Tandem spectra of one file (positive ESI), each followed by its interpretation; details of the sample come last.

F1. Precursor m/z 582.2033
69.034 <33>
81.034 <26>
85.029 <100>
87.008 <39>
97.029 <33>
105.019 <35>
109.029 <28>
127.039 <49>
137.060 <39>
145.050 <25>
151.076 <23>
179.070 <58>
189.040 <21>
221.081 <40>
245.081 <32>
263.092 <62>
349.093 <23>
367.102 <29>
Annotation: Ion C23H36NO16+, likely [M+NH4]+ of C23H32O16; structure open. Energy setting: 27.5.
Peaks: 69.034 C4H5O+; 81.034 C5H5O+; 85.029 C4H5O2+; 87.008 C3H3O3+; 97.029 C5H5O2+; 105.019 C3H5O4+; 109.029 C6H5O2+; 127.039 C6H7O3+; 137.060 C8H9O2+; 145.050 C6H9O4+; 151.076 C9H11O2+; 179.070 C10H11O3+; 189.040 C7H9O6+; 221.081 C12H13O4+; 245.081 C14H13O4+; 263.092 C14H15O5+

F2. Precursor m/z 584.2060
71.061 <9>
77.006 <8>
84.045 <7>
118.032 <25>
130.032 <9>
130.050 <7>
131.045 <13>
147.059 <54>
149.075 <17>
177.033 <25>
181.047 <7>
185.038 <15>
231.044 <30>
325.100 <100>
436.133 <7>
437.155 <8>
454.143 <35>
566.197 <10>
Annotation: Ion C21H38N5O10S2+, likely [M+H]+ of C21H37N5O10S2; structure open. Energy setting: 27.5.
Chance of each structure for C21H37N5O10S2 [M+H]+: CC(C)(CO)C(O)C(=O)NCCC(=O)NCCSSCC(NC(=O)CCC(N)C(=O)O)C(=O)NCC(=O)O (in silico) (23%); not listed (77%)
Peaks: 71.061 C3H7N2+; 77.006 C2H5OS+; 84.045 C4H6NO+; 118.032 C4H8NOS+; 130.032 C5H8NOS+; 130.050 C5H8NO3+; 131.045 C4H7N2O3+; 147.059 C5H11N2OS+; 149.075 C5H13N2OS+; 177.033 C5H9N2O3S+; 185.038 C7H9N2O2S+; 437.155 C16H29N4O6S2+; 454.143 C15H28N5O7S2+; 566.197 C21H36N5O9S2+

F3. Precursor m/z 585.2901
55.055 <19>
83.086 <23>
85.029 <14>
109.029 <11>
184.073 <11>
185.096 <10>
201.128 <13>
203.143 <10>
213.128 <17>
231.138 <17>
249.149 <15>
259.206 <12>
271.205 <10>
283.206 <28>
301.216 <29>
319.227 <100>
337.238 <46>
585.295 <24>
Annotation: Composition C29H45O12+; not identified further. Energy setting: 27.5.
Peaks: 55.055 C4H7+; 83.086 C6H11+; 85.029 C4H5O2+; 109.029 C6H5O2+; 184.073 C9H12O4+•; 185.096 C13H13O+; 201.128 C14H17O+; 203.143 C14H19O+; 213.128 C15H17O+; 231.138 C15H19O2+; 249.149 C15H21O3+; 259.206 C18H27O+; 283.206 C20H27O+; 319.227 C20H31O3+; 337.238 C20H33O4+; 585.295 C29H45O12+ precursor

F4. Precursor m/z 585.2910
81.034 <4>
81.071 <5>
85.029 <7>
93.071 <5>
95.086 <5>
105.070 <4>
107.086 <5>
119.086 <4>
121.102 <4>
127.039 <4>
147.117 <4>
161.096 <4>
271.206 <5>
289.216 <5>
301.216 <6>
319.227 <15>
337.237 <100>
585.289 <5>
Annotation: Ion C29H45O12+, likely [M+H]+ of C29H44O12; structure open. Class: Prenol lipids. Energy setting: 27.5.
Peaks: 81.071 C6H9+; 85.029 C4H5O2+; 93.071 C7H9+; 95.086 C7H11+; 107.086 C8H11+; 121.102 C9H13+; 271.206 C19H27O+; 289.216 C19H29O2+; 319.227 C20H31O3+; 337.237 C20H33O4+; 585.289 C29H45O12+ precursor

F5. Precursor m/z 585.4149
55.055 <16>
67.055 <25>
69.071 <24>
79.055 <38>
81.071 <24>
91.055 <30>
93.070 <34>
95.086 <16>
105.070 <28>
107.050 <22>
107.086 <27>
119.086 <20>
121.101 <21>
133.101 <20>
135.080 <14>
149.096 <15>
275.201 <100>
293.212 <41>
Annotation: Composition C36H57O6+; not identified further. Energy setting: 27.5.
Peaks: 55.055 C4H7+; 67.055 C5H7+; 69.071 C5H9+; 79.055 C6H7+; 81.071 C6H9+; 91.055 C7H7+; 93.070 C7H9+; 95.086 C7H11+; 105.070 C8H9+; 107.050 C7H7O+; 107.086 C8H11+; 119.086 C9H11+; 121.101 C9H13+; 133.101 C10H13+; 135.080 C9H11O+; 149.096 C10H13O+; 275.201 C18H27O2+; 293.212 C18H29O3+

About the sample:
Organism listed for the study: Canna indica
Instrument: Q Exactive
Project: Reference metabolome of Canna indica, several tissues, redundant spectra removed
